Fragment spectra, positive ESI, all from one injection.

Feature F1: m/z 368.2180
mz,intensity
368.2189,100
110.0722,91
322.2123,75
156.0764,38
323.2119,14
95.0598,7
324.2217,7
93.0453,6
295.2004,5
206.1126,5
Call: C18H30N3O5+; most likely C18H29N3O5 as [M+H]+. No structure assigned. RT 188 s.
Ranked candidates for C18H29N3O5 [M+H]+: O=C(O)CCCCCCCCCCC(=O)NC(Cc1cnc[nH]1)C(=O)O (in silico): 0.21; other: 0.79
Fragment ions: 93.0453 = C5H5N2+; 95.0598 = C5H7N2+; 110.0722 = C5H8N3+; 156.0764 = C6H10N3O2+; 322.2123 = C17H28N3O3+ loss of CH2O2; 368.2189 = C18H30N3O5+ (precursor)

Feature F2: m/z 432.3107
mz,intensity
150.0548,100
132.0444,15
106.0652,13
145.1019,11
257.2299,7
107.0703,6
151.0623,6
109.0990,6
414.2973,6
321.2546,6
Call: Ion formula C26H42NO4+; adduct and structure open. RT 314 s.
Fragment ions: 106.0652 = C7H8N+; 132.0444 = C8H6NO+; 145.1019 = C11H13+; 150.0548 = C8H8NO2+

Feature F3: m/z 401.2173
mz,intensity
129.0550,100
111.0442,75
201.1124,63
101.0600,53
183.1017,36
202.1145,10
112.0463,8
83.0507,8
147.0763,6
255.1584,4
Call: Ion formula C20H33O8+; adduct and structure open. RT 367 s.
Fragment ions: 101.0600 = C5H9O2+; 111.0442 = C6H7O2+; 129.0550 = C6H9O3+; 183.1017 = C10H15O3+; 201.1124 = C10H17O4+; 255.1584 = C14H23O4+

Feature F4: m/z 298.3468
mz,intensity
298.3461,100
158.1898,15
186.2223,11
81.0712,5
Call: Ion formula C20H44N+; adduct and structure open. Likely class: Organonitrogen compounds. RT 441 s.
Fragment ions: 158.1898 = C10H24N+; 186.2223 = C12H28N+; 298.3461 = C20H44N+ (precursor)

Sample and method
Organism or sample type: Homo sapiens
Acquired on: maXis
Preparation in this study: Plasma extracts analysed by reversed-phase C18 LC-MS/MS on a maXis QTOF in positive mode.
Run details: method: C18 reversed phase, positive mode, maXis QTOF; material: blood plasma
Title: ONR - Human-Plasma - QTOF
MassIVE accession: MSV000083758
